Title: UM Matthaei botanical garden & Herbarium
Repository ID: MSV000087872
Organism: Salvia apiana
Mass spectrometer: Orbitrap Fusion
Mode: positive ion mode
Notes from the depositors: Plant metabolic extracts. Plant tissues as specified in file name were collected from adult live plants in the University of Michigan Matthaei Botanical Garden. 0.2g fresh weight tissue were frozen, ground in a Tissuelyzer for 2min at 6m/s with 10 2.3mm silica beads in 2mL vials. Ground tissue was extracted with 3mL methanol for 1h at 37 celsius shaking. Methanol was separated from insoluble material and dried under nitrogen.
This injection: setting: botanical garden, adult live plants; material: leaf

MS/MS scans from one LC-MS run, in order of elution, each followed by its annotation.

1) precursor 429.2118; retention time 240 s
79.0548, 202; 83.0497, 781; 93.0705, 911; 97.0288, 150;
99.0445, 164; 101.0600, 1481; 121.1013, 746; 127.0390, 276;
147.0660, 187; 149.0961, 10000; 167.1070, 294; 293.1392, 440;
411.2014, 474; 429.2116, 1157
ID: Tentative composition C21H33O9+. Estimated probability 0.73.
Assigned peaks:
- m/z 429.2116 precursor
- m/z 411.2014 C21H31O8+
- m/z 293.1392 C16H21O5+
- m/z 149.0961 C10H13O+
- m/z 121.1013 C9H13+
- m/z 101.0600 C5H9O2+
- m/z 93.0705 C7H9+
- m/z 83.0497 C5H7O+

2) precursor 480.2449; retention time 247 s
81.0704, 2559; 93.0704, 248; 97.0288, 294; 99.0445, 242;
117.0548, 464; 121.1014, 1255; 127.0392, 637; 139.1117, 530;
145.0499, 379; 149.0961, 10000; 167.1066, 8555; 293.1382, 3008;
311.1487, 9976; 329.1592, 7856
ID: C21H38NO11+; most likely C21H34O11 as [M+NH4]+. No structure assigned. Likely class: Saccharolipids. Estimated probability 0.99.
Assigned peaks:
- m/z 329.1592 C16H25O7+
- m/z 167.1066 C10H15O2+
- m/z 149.0961 C10H13O+
- m/z 139.1117 C9H15O+
- m/z 127.0392 C6H7O3+
- m/z 121.1014 C9H13+
- m/z 117.0548 C5H9O3+
- m/z 81.0704 C6H9+

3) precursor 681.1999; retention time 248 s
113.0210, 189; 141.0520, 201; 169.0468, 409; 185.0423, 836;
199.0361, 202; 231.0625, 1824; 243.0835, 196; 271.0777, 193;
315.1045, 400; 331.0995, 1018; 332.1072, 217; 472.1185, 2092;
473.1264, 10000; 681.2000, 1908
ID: C29H38NaO17+; most likely C29H38O17 as [M+Na]+. No structure assigned. Estimated probability 0.97.
Assigned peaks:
- m/z 681.2000 precursor
- m/z 473.1264 C18H26NaO13+
- m/z 472.1185 C18H25NaO13+•
- m/z 331.0995 C12H20NaO9+
- m/z 315.1045 C12H20NaO8+
- m/z 231.0625 C11H12NaO4+
- m/z 185.0423 C6H10NaO5+
- m/z 169.0468 C6H10NaO4+

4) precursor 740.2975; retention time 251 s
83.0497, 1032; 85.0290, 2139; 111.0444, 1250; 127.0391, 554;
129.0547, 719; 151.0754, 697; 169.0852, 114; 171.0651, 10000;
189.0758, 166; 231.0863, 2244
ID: C31H50NO19+; most likely C31H46O19 as [M+NH4]+. No structure assigned. Likely class: Organooxygen compounds. Estimated probability 0.95.
Assigned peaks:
- m/z 231.0863 C10H15O6+
- m/z 171.0651 C8H11O4+
- m/z 151.0754 C9H11O2+
- m/z 129.0547 C6H9O3+
- m/z 127.0391 C6H7O3+
- m/z 111.0444 C6H7O2+
- m/z 85.0290 C4H5O2+
- m/z 83.0497 C5H7O+

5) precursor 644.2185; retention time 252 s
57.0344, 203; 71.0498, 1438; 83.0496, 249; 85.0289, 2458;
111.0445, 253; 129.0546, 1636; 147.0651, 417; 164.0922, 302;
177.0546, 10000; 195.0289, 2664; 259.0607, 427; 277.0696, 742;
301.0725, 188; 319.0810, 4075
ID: C28H38NO16+; most likely C28H34O16 as [M+NH4]+. No structure assigned. Likely class: Flavonoids. Estimated probability 0.99.
Assigned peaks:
- m/z 319.0810 C16H15O7+
- m/z 277.0696 C14H13O6+
- m/z 259.0607 C14H11O5+
- m/z 195.0289 C9H7O5+
- m/z 177.0546 C10H9O3+
- m/z 147.0651 C6H11O4+
- m/z 129.0546 C6H9O3+
- m/z 85.0289 C4H5O2+
- m/z 71.0498 C4H7O+

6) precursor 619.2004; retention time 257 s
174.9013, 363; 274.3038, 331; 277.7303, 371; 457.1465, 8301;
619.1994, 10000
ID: The ion is C28H36NaO14+. Estimated probability 0.90.
Assigned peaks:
- m/z 619.1994 precursor
- m/z 457.1465 C22H26NaO9+

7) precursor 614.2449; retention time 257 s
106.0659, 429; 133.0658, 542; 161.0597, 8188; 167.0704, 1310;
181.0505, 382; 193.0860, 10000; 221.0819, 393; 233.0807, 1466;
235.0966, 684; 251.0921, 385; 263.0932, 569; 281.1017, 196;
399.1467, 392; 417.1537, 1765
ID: C28H40NO14+; most likely C28H36O14 as [M+NH4]+. No structure assigned. Likely class: Lignan glycosides. Estimated probability 0.99.
Assigned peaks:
- m/z 417.1537 C22H25O8+
- m/z 235.0966 C13H15O4+
- m/z 233.0807 C13H13O4+
- m/z 193.0860 C11H13O3+
- m/z 167.0704 C9H11O3+
- m/z 161.0597 C10H9O2+
- m/z 133.0658 C9H9O+
Possible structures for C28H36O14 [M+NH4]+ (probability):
- COc1cc(C2OCC3C(c4cc(OC)c(OC5OC(CO)C(O)C(O)C5O)c(OC)c4)OCC23O)cc(OC)c1O (in silico) (9%)
- COc1cc(C2OCC3(O)C(c4cc(OC)c(OC5OC(CO)C(O)C(O)C5O)c(OC)c4)OCC23)cc(OC)c1O (in silico) (7%)
- something else (84%)

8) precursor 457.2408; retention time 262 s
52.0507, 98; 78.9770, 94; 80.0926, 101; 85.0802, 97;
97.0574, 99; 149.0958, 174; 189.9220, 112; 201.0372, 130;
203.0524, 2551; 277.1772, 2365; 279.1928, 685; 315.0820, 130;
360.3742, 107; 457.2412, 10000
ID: C21H38NaO9+; most likely C21H38O9 as [M+Na]+. No structure assigned. Estimated probability 0.97.
Assigned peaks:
- m/z 457.2412 precursor
- m/z 279.1928 C15H28NaO3+
- m/z 277.1772 C15H26NaO3+
- m/z 203.0524 C6H12NaO6+
- m/z 201.0372 C6H10NaO6+
- m/z 149.0958 C10H13O+

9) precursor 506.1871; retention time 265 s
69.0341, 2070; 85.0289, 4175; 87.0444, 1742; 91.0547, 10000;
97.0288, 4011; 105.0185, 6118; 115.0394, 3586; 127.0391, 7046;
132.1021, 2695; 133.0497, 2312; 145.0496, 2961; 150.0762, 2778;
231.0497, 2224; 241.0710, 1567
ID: The ion is C21H32NO13+. Estimated probability 0.99.
Assigned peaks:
- m/z 241.0710 C11H13O6+
- m/z 231.0497 C9H11O7+
- m/z 150.0762 C5H12NO4+
- m/z 145.0496 C6H9O4+
- m/z 133.0497 C5H9O4+
- m/z 127.0391 C6H7O3+
- m/z 115.0394 C5H7O3+
- m/z 105.0185 C3H5O4+
- m/z 97.0288 C5H5O2+
- m/z 91.0547 C7H7+
- m/z 87.0444 C4H7O2+
- m/z 85.0289 C4H5O2+
- m/z 69.0341 C4H5O+

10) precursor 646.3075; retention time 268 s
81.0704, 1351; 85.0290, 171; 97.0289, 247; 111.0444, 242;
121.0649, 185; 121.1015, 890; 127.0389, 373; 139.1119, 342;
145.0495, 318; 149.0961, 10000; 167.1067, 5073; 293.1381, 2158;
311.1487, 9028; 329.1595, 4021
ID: C30H48NO14+; most likely C30H44O14 as [M+NH4]+. No structure assigned. Likely class: Saccharolipids. Estimated probability 0.96.
Assigned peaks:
- m/z 329.1595 C16H25O7+
- m/z 311.1487 C16H23O6+
- m/z 293.1381 C16H21O5+
- m/z 167.1067 C10H15O2+
- m/z 149.0961 C10H13O+
- m/z 121.1015 C9H13+
- m/z 81.0704 C6H9+

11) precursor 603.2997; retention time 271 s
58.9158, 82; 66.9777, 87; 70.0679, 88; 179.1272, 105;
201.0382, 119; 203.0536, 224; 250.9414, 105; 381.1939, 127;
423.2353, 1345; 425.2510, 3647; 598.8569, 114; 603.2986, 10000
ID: C27H48NaO13+; most likely C27H48O13 as [M+Na]+. No structure assigned. Estimated probability 0.97.
Assigned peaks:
- m/z 603.2986 precursor
- m/z 425.2510 C21H38NaO7+
- m/z 423.2353 C21H36NaO7+
- m/z 203.0536 C6H12NaO6+
Possible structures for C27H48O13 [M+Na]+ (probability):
- C=CC(C)(CCC=C(C)CCC(OC1OC(CO)C(O)C(O)C1O)C(C)(C)O)OC1OC(CO)C(O)C(O)C1O (in silico) (13%)
- C=CC(C)(CCC=C(C)CCC(O)C(C)(C)OC1OC(CO)C(O)C(O)C1O)OC1OC(CO)C(O)C(O)C1O (in silico) (5%)
- something else (82%)

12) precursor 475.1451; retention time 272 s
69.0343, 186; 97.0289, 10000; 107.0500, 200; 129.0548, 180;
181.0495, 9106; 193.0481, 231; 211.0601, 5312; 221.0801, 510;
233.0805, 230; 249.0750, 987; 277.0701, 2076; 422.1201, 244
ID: The ion is C20H27O13+. Likely class: Tannins. Estimated probability 0.98.
Assigned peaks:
- m/z 277.0701 C14H13O6+
- m/z 249.0750 C13H13O5+
- m/z 221.0801 C12H13O4+
- m/z 211.0601 C10H11O5+
- m/z 181.0495 C9H9O4+
- m/z 97.0289 C5H5O2+

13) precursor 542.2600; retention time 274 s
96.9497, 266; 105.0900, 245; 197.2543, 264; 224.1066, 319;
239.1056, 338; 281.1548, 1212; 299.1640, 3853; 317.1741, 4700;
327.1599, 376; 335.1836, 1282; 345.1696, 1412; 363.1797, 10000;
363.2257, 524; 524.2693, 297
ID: C26H40NO11+; most likely C26H36O11 as [M+NH4]+. No structure assigned. Estimated probability 0.95.
Assigned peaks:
- m/z 363.1797 C20H27O6+
- m/z 345.1696 C20H25O5+
- m/z 317.1741 C19H25O4+
- m/z 299.1640 C19H23O3+
- m/z 281.1548 C19H21O2+

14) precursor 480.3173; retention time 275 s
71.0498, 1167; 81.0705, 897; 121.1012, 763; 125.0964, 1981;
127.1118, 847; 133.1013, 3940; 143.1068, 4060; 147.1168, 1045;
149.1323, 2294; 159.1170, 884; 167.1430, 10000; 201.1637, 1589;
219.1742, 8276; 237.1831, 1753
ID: C23H46NO9+; most likely C23H42O9 as [M+NH4]+. No structure assigned. Estimated probability 0.94.
Assigned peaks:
- m/z 219.1742 C15H23O+
- m/z 201.1637 C15H21+
- m/z 167.1430 C11H19O+
- m/z 159.1170 C12H15+
- m/z 149.1323 C11H17+
- m/z 147.1168 C11H15+
- m/z 143.1068 C8H15O2+
- m/z 133.1013 C10H13+
- m/z 127.1118 C8H15O+
- m/z 125.0964 C8H13O+
- m/z 121.1012 C9H13+
- m/z 81.0705 C6H9+
- m/z 71.0498 C4H7O+

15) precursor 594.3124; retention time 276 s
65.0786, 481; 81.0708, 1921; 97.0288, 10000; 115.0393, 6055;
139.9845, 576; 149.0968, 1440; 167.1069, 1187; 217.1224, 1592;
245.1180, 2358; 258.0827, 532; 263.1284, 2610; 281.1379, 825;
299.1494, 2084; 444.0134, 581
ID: C27H48NO13+; most likely C27H44O13 as [M+NH4]+. No structure assigned. Estimated probability 0.97.
Assigned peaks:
- m/z 299.1494 C15H23O6+
- m/z 281.1379 C15H21O5+
- m/z 263.1284 C15H19O4+
- m/z 258.0827 C7H16NO9+
- m/z 245.1180 C15H17O3+
- m/z 217.1224 C14H17O2+
- m/z 167.1069 C10H15O2+
- m/z 149.0968 C10H13O+
- m/z 115.0393 C5H7O3+
- m/z 97.0288 C5H5O2+
- m/z 81.0708 C6H9+

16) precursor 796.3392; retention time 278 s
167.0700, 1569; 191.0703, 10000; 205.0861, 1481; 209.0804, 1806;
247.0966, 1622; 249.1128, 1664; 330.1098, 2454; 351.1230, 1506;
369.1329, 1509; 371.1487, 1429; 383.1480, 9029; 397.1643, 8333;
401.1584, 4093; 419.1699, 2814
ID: C38H54NO17+; most likely C38H50O17 as [M+NH4]+. No structure assigned. Estimated probability 0.98.
Assigned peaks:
- m/z 419.1699 C22H27O8+
- m/z 401.1584 C22H25O7+
- m/z 397.1643 C23H25O6+
- m/z 383.1480 C22H23O6+
- m/z 371.1487 C21H23O6+
- m/z 369.1329 C21H21O6+
- m/z 351.1230 C21H19O5+
- m/z 330.1098 C18H18O6+•
- m/z 249.1128 C14H17O4+
- m/z 247.0966 C14H15O4+
- m/z 209.0804 C11H13O4+
- m/z 205.0861 C12H13O3+
- m/z 191.0703 C11H11O3+
- m/z 167.0700 C9H11O3+

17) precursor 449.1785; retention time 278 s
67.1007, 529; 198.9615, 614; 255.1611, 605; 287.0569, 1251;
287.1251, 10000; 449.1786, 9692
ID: The ion is C21H30NaO9+. Estimated probability 0.93.
Assigned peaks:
- m/z 449.1786 precursor
- m/z 287.1251 C15H20NaO4+

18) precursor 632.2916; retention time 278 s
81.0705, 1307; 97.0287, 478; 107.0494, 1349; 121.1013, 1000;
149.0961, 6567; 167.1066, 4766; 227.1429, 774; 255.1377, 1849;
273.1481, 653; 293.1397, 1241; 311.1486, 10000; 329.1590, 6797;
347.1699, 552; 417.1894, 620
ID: C29H46NO14+; most likely C29H42O14 as [M+NH4]+. No structure assigned. Likely class: Saccharolipids. Estimated probability 0.99.
Assigned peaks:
- m/z 347.1699 C16H27O8+
- m/z 329.1590 C16H25O7+
- m/z 311.1486 C16H23O6+
- m/z 293.1397 C16H21O5+
- m/z 273.1481 C17H21O3+
- m/z 255.1377 C17H19O2+
- m/z 227.1429 C16H19O+
- m/z 167.1066 C10H15O2+
- m/z 149.0961 C10H13O+
- m/z 121.1013 C9H13+
- m/z 107.0494 C7H7O+
- m/z 97.0287 C5H5O2+
- m/z 81.0705 C6H9+

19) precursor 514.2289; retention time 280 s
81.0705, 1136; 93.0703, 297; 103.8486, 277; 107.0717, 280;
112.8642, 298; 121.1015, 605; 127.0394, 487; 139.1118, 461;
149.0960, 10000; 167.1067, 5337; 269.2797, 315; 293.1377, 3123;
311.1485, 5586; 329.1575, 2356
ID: C24H36NO11+; most likely C24H32O11 as [M+NH4]+. No structure assigned. Likely class: Tannins. Estimated probability 0.99.
Assigned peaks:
- m/z 311.1485 C16H23O6+
- m/z 293.1377 C16H21O5+
- m/z 167.1067 C10H15O2+
- m/z 149.0960 C10H13O+
- m/z 139.1118 C9H15O+
- m/z 127.0394 C6H7O3+
- m/z 121.1015 C9H13+
- m/z 81.0705 C6H9+
Possible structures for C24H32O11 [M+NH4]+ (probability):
- COc1cc(C(=O)O)ccc1OC1OC(COC(=O)C2=CCC(C(C)(C)O)CC2)C(O)C(O)C1O (in silico) (17%)
- something else (83%)

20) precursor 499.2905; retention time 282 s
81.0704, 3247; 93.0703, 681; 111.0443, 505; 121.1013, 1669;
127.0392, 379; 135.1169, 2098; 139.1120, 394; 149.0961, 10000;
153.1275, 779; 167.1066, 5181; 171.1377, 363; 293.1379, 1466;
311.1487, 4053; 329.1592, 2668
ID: The ion is C26H43O9+. Estimated probability 0.94.
Assigned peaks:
- m/z 329.1592 C16H25O7+
- m/z 311.1487 C16H23O6+
- m/z 293.1379 C16H21O5+
- m/z 167.1066 C10H15O2+
- m/z 153.1275 C10H17O+
- m/z 149.0961 C10H13O+
- m/z 135.1169 C10H15+
- m/z 121.1013 C9H13+
- m/z 111.0443 C6H7O2+
- m/z 93.0703 C7H9+
- m/z 81.0704 C6H9+

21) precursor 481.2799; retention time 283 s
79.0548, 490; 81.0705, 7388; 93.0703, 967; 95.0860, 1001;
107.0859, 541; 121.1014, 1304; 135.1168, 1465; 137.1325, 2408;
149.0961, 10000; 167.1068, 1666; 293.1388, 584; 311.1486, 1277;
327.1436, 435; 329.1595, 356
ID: The ion is C26H41O8+. This ion alone may not settle the call. Estimated probability 0.91.
Assigned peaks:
- m/z 327.1436 C16H23O7+
- m/z 311.1486 C16H23O6+
- m/z 293.1388 C16H21O5+
- m/z 167.1068 C10H15O2+
- m/z 149.0961 C10H13O+
- m/z 137.1325 C10H17+
- m/z 135.1168 C10H15+
- m/z 121.1014 C9H13+
- m/z 107.0859 C8H11+
- m/z 95.0860 C7H11+
- m/z 93.0703 C7H9+
- m/z 81.0705 C6H9+
- m/z 79.0548 C6H7+

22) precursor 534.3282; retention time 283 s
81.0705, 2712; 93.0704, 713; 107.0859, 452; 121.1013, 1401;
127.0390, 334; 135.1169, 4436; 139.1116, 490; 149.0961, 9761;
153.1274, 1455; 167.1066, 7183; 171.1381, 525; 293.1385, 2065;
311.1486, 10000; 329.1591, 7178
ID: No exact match. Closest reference: Cuniloside, CC(C)(O)C1CC=C(C(=O)OCC2OC(OC(=O)C3=CCC(C(C)(C)O)CC3)C(O)C(O)C2O)CC1 ([M+NH4]+ 530.2960), shifted by +4.0313 (+H4). Ion C26H48NO10+, neutral C26H44O10. Likely change: four more hydrogens. The scaffold is a hypothesis.
Assigned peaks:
- m/z 329.1591 C16H25O7+
- m/z 293.1385 C16H21O5+
- m/z 171.1381 C10H19O2+
- m/z 167.1066 C10H15O2+
- m/z 153.1274 C10H17O+
- m/z 149.0961 C10H13O+
- m/z 139.1116 C9H15O+
- m/z 135.1169 C10H15+
- m/z 127.0390 C6H7O3+
- m/z 121.1013 C9H13+
- m/z 107.0859 C8H11+
- m/z 93.0704 C7H9+
- m/z 81.0705 C6H9+

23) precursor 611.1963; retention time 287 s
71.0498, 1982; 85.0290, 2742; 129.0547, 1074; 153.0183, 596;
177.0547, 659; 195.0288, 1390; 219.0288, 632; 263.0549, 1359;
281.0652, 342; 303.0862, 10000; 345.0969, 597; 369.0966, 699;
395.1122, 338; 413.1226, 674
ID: [M+H]+ of C28H34O15: Neohesperidin, COc1ccc(C2CC(=O)c3c(O)cc(OC4OC(CO)C(O)C(O)C4OC4OC(C)C(O)C(O)C4O)cc3O2)cc1O, or an isomer much like it. Likely class: Flavonoids. Estimated probability 1.00.
Assigned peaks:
- m/z 413.1226 C22H21O8+
- m/z 369.0966 C20H17O7+
- m/z 345.0969 C18H17O7+
- m/z 303.0862 C16H15O6+
- m/z 263.0549 C13H11O6+
- m/z 219.0288 C11H7O5+
- m/z 195.0288 C9H7O5+
- m/z 177.0547 C10H9O3+
- m/z 153.0183 C7H5O4+
- m/z 129.0547 C6H9O3+
- m/z 85.0290 C4H5O2+
- m/z 71.0498 C4H7O+
Possible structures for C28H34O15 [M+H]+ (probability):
- Hesperidin, COc1ccc(C2CC(=O)c3c(O)cc(OC4OC(COC5OC(C)C(O)C(O)C5O)C(O)C(O)C4O)cc3O2)cc1O (30%)
- Neohesperidin, COc1ccc(C2CC(=O)c3c(O)cc(OC4OC(CO)C(O)C(O)C4OC4OC(C)C(O)C(O)C4O)cc3O2)cc1O (18%)
- Clematin, COc1cc(C2CC(=O)c3c(O)cc(OC4OC(COC5OC(C)C(O)C(O)C5O)C(O)C(O)C4O)cc3O2)ccc1O (4%)
- something else (48%)

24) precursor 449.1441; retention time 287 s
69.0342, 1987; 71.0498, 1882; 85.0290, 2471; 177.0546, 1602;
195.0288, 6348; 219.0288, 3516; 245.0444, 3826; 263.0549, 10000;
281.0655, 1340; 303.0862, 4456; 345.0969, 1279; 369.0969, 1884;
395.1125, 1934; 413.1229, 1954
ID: The ion is C22H25O10+. Likely class: Flavonoids. Estimated probability 1.00.
Assigned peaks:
- m/z 413.1229 C22H21O8+
- m/z 395.1125 C22H19O7+
- m/z 369.0969 C20H17O7+
- m/z 345.0969 C18H17O7+
- m/z 303.0862 C16H15O6+
- m/z 281.0655 C13H13O7+
- m/z 263.0549 C13H11O6+
- m/z 245.0444 C13H9O5+
- m/z 219.0288 C11H7O5+
- m/z 195.0288 C9H7O5+
- m/z 177.0546 C10H9O3+
- m/z 85.0290 C4H5O2+
- m/z 71.0498 C4H7O+
- m/z 69.0342 C4H5O+

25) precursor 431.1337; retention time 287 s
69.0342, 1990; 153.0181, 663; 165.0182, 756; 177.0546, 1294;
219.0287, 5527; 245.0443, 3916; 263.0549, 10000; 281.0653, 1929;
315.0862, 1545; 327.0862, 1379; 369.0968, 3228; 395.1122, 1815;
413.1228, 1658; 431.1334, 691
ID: The ion is C22H23O9+. Likely class: Flavonoids. Estimated probability 0.99.
Assigned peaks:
- m/z 431.1334 precursor
- m/z 413.1228 C22H21O8+
- m/z 395.1122 C22H19O7+
- m/z 369.0968 C20H17O7+
- m/z 327.0862 C18H15O6+
- m/z 315.0862 C17H15O6+
- m/z 281.0653 C13H13O7+
- m/z 263.0549 C13H11O6+
- m/z 245.0443 C13H9O5+
- m/z 219.0287 C11H7O5+
- m/z 177.0546 C10H9O3+
- m/z 165.0182 C8H5O4+
- m/z 153.0181 C7H5O4+
- m/z 69.0342 C4H5O+

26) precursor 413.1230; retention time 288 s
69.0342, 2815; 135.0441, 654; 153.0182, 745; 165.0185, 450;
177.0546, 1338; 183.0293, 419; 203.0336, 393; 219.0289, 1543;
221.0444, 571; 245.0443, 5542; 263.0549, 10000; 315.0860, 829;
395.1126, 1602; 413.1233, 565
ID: The ion is C22H21O8+. Estimated probability 0.98. Co-elutes with 24, which gives this ion as a fragment: possibly formed in the source.
Assigned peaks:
- m/z 413.1233 precursor
- m/z 395.1126 C22H19O7+
- m/z 315.0860 C17H15O6+
- m/z 263.0549 C13H11O6+
- m/z 245.0443 C13H9O5+
- m/z 221.0444 C11H9O5+
- m/z 219.0289 C11H7O5+
- m/z 183.0293 C8H7O5+
- m/z 177.0546 C10H9O3+
- m/z 165.0185 C8H5O4+
- m/z 153.0182 C7H5O4+
- m/z 135.0441 C8H7O2+
- m/z 69.0342 C4H5O+

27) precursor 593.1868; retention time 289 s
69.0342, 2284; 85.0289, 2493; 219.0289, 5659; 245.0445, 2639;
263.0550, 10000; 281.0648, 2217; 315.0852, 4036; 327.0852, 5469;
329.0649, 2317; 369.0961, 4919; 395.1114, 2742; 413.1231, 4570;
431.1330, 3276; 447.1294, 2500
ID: The ion is C28H33O14+. Estimated probability 1.00.
Assigned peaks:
- m/z 447.1294 C22H23O10+
- m/z 431.1330 C22H23O9+
- m/z 413.1231 C22H21O8+
- m/z 395.1114 C22H19O7+
- m/z 369.0961 C20H17O7+
- m/z 329.0649 C17H13O7+
- m/z 327.0852 C18H15O6+
- m/z 315.0852 C17H15O6+
- m/z 281.0648 C13H13O7+
- m/z 263.0550 C13H11O6+
- m/z 245.0445 C13H9O5+
- m/z 219.0289 C11H7O5+
- m/z 85.0289 C4H5O2+
- m/z 69.0342 C4H5O+

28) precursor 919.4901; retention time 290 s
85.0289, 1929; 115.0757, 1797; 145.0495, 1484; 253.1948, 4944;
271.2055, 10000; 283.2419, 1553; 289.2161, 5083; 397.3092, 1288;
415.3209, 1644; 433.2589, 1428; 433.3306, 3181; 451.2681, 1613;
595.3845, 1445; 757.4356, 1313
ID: The ion is C45H75O19+. Likely class: Steroids and steroid derivatives. Estimated probability 0.99.
Assigned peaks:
- m/z 757.4356 C39H65O14+
- m/z 595.3845 C33H55O9+
- m/z 451.2681 C25H39O7+
- m/z 433.3306 C27H45O4+
- m/z 433.2589 C25H37O6+
- m/z 415.3209 C27H43O3+
- m/z 397.3092 C27H41O2+
- m/z 289.2161 C19H29O2+
- m/z 283.2419 C21H31+
- m/z 271.2055 C19H27O+
- m/z 253.1948 C19H25+
- m/z 145.0495 C6H9O4+
- m/z 115.0757 C6H11O2+
- m/z 85.0289 C4H5O2+
Possible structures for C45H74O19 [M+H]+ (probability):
- CC(CCC1(O)OC2CC3C4CC=C5CC(OC6OC(CO)C(OC7OC(CO)C(O)C(O)C7O)C(O)C6O)CCC5(C)C4CCC3(C)C2C1C)COC1OC(CO)C(O)C(O)C1O (4%)
- Melongoside O, CC(CCC1(O)OC2CC3C4CC=C5CC(OC6OC(CO)C(O)C(OC7OC(CO)C(O)C(O)C7O)C6O)CCC5(C)C4CCC3(C)C2C1C)COC1OC(CO)C(O)C(O)C1O (4%)
- CC(CCC1(O)OC2CC3C4CC=C5CC(OC6OC(CO)C(O)C(O)C6OC6OC(CO)C(O)C(O)C6O)CCC5(C)C4CCC3(C)C2C1C)COC1OC(CO)C(O)C(O)C1O (3%)
- something else (89%)

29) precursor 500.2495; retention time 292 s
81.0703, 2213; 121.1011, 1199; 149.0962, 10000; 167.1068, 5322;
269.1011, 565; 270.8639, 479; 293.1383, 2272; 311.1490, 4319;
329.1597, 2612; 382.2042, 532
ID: C24H38NO10+; most likely C24H34O10 as [M+NH4]+. No structure assigned. Likely class: Saccharolipids. Estimated probability 0.99.
Assigned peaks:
- m/z 329.1597 C16H25O7+
- m/z 311.1490 C16H23O6+
- m/z 293.1383 C16H21O5+
- m/z 269.1011 C13H17O6+
- m/z 167.1068 C10H15O2+
- m/z 149.0962 C10H13O+
- m/z 121.1011 C9H13+
- m/z 81.0703 C6H9+
Possible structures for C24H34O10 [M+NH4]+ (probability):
- CC(C)(O)C1CC=C(C(=O)OCC2OC(OCCc3ccc(O)c(O)c3)C(O)C(O)C2O)CC1 (in silico) (8%)
- CC(C)C1(O)CCCC=C1C(=O)OCC1OC(OCCC2(O)C=CC(=O)C=C2)C(O)C(O)C1O (6%)
- CC(C)(O)C1CC=C(C(=O)OCC2OC(OCCC3(O)C=CC(=O)C=C3)C(O)C(O)C2O)CC1 (6%)
- something else (80%)

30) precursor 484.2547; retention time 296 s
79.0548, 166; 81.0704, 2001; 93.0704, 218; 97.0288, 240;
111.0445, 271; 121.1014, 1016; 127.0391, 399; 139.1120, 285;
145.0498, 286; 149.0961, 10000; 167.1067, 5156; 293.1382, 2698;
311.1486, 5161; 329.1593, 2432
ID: C24H38NO9+; most likely C24H34O9 as [M+NH4]+. No structure assigned. Likely class: Saccharolipids. Estimated probability 0.99.
Assigned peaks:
- m/z 329.1593 C16H25O7+
- m/z 311.1486 C16H23O6+
- m/z 293.1382 C16H21O5+
- m/z 167.1067 C10H15O2+
- m/z 149.0961 C10H13O+
- m/z 121.1014 C9H13+
- m/z 81.0704 C6H9+

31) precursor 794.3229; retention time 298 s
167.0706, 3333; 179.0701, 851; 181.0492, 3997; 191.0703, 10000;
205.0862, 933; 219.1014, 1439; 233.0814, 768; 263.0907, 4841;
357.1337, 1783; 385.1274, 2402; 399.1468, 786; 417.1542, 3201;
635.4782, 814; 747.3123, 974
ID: C38H52NO17+; most likely C38H48O17 as [M+NH4]+. No structure assigned. Likely class: Lignan glycosides. Estimated probability 0.91.
Assigned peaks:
- m/z 417.1542 C22H25O8+
- m/z 385.1274 C21H21O7+
- m/z 357.1337 C20H21O6+
- m/z 263.0907 C14H15O5+
- m/z 233.0814 C13H13O4+
- m/z 219.1014 C13H15O3+
- m/z 205.0862 C12H13O3+
- m/z 191.0703 C11H11O3+
- m/z 181.0492 C9H9O4+
- m/z 179.0701 C10H11O3+
- m/z 167.0706 C9H11O3+

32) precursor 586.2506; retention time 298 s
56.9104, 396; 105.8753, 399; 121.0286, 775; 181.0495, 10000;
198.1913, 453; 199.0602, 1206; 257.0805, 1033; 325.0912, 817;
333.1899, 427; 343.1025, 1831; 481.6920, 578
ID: C27H40NO13+; most likely C27H36O13 as [M+NH4]+. No structure assigned. Likely class: Tannins. Estimated probability 0.97.
Assigned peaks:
- m/z 343.1025 C15H19O9+
- m/z 333.1899 C16H29O7+
- m/z 325.0912 C15H17O8+
- m/z 257.0805 C15H13O4+
- m/z 199.0602 C9H11O5+
- m/z 181.0495 C9H9O4+
- m/z 121.0286 C7H5O2+

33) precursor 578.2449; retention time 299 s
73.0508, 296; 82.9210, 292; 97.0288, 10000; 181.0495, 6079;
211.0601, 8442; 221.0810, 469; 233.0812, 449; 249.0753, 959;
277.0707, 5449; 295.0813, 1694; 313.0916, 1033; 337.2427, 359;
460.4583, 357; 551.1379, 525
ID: C25H40NO14+; most likely C25H36O14 as [M+NH4]+. No structure assigned. Likely class: Tannins. Estimated probability 0.96.
Assigned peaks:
- m/z 313.0916 C14H17O8+
- m/z 295.0813 C14H15O7+
- m/z 277.0707 C14H13O6+
- m/z 249.0753 C13H13O5+
- m/z 233.0812 C13H13O4+
- m/z 221.0810 C12H13O4+
- m/z 211.0601 C10H11O5+
- m/z 181.0495 C9H9O4+
- m/z 97.0288 C5H5O2+
Possible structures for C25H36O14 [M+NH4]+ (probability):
- COc1cc(C(=O)OCC2(O)COC(OCC3OC(OCC=C(C)C)C(O)C(O)C3O)C2O)cc(OC)c1O (in silico) (11%)
- something else (89%)
